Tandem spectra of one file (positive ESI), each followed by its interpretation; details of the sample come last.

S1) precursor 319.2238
strong (>30%): 319.2256 [C18H32NaO3+ (precursor)]
medium (5-30%): 189.1638 [C14H21+ loss of C4H11NaO3] 87.0441 [C4H7O2+] 119.0858 [C9H11+] 81.0702 [C6H9+] 105.0703 [C8H9+] 95.0859 [C7H11+] 97.0651 [C6H9O+] 91.0546 [C7H7+] 133.1015 [C10H13+ loss of C8H19NaO3]
weak (<5%): 149.0968 [C10H13O+ loss of C8H19NaO2] 301.2177 147.1174 [C11H15+ loss of C7H17NaO3] 121.1016 [C9H13+ loss of C9H19NaO3] 93.0702 [C7H9+] 177.0913 115.0395 [C5H7O3+] 109.1017 [C8H13+]
Call: Composition C18H32NaO3+; not identified further. Another ion of the same compound would help confirm this. Confidence 0.95. Retention time: 5.6 min.

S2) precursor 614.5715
strong (>30%): 579.5349 [C37H71O4+ loss of H2O + NH3]
medium (5-30%): 313.2734 [C19H37O3+] 341.3051 [C21H41O3+] 95.0855 [C7H11+] 85.1013 [C6H13+] 109.1012 [C8H13+] 81.0701 [C6H9+] 83.0857 [C6H11+] 97.1011 [C7H13+] 123.1167 [C9H15+]
weak (<5%): 239.2378 111.1167 137.1323
Call: Head-group and chain ions give diacylglycerol: DG 16:0_18:0, C37H72O5, [M+NH4]+. Retention time: 8.2 min.

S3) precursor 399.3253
strong (>30%): 399.3263 [C27H43O2+ (precursor)]
medium (5-30%): 263.2367 [C18H31O+ loss of C9H12O] 135.1169 [C10H15+] 81.0700 [C6H9+] 95.0855 [C7H11+] 381.3146 [C27H41O+ loss of H2O] 109.1012 [C8H13+] 161.0960 [C11H13O+] 119.0858 [C9H11+] 175.1118 [C12H15O+] 149.1324 [C11H17+] 163.1481 [C12H19+] 123.1170 [C9H15+]
weak (<5%): 99.0805 [C6H11O+] 107.0855 [C8H11+] 173.0963 [C12H13O+] 163.1119 [C11H15O+] 121.1011 [C9H13+]
Call: Composition C27H43O2+; not identified further. Confidence 0.99. Retention time: 6.3 min.
Chance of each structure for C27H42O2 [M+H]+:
- CC(CO)CCCC(C)C1CCC2C3=CCC4=CC(=O)CCC4(C)C3CCC21C: 0.08
- CC(CCCC(C)(C)O)C1CCC2C3CC=C4CC(=O)C=CC4(C)C3CCC12C: 0.04
- something else: 0.88

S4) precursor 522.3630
strong (>30%): 153.1274 [C10H17O+] 171.1380 [C10H19O2+] 135.1169 [C10H15+]
medium (5-30%): 104.1071 184.0734 [C9H12O4+•] 85.0286 [C4H5O2+] 189.1486 [C10H21O3+] 97.0648 [C6H9O+] 449.2330
weak (<5%): 86.0965 81.0701 [C6H9+] 129.0547 [C6H9O3+] 359.2795 93.0700 84.0810 107.0853 95.0859 91.9135
Call: Composition C26H52NO9+; not identified further. Confidence 1.00. Retention time: 5.5 min.

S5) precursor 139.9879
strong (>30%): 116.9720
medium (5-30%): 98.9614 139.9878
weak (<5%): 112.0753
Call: Not annotated. Retention time: 7.3 min.

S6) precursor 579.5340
strong (>30%): 579.5350 [C37H71O4+ (precursor)] 95.0855 [C7H11+]
medium (5-30%): 81.0700 [C6H9+] 85.1013 [C6H13+] 109.1012 [C8H13+] 97.1012 [C7H13+] 83.0857 [C6H11+] 123.1170 [C9H15+] 239.2371 [C16H31O+] 111.1170 [C8H15+] 137.1326 [C10H17+]
weak (<5%): 267.2675 [C18H35O+] 447.3467 125.1327 [C9H17+] 151.1485
Call: Composition C37H71O4+; not identified further. Confidence 0.99. Co-elutes with S2, which gives this ion as a fragment: possibly formed in the source. Retention time: 8.3 min.

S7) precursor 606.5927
strong (>30%): 308.2943 [C20H38NO+] 280.2631 [C18H34NO+] 561.5352 [C36H69N2O2+ loss of C2H7N] 279.2792 [C18H35N2+] 307.3103 [C20H39N2+]
medium (5-30%): 297.2897 [C18H37N2O+] 325.3206 [C20H41N2O+]
Call: Composition C38H76N3O2+; not identified further. Confidence 0.92. Retention time: 8.5 min.

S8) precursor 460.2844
strong (>30%): 417.2297 [C27H31NO3+•] 460.2848 [C30H38NO3+ (precursor)]
medium (5-30%): 416.2216 [C27H30NO3+ loss of C3H8] 445.2604 [C29H35NO3+•] 164.1068 [C10H14NO+] 119.0854 [C9H11+] 418.2377 [C27H32NO3+ loss of C3H6] 228.1020 [C14H14NO2+] 402.2073 [C26H28NO3+ loss of C4H10] 444.2536 [C29H34NO3+ loss of CH4]
Call: Ion C30H38NO3+; neutral C30H37NO3, RDBE 13; structure open. Retention time: 6.2 min.

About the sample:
Species: Homo sapiens
MS platform: Q Exactive
Method: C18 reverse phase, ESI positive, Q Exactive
Material: tooth powder
Clinical group: no disease reported
Extract: methanol-water (1:1)
Dataset: phase2 1000 teeth
MassIVE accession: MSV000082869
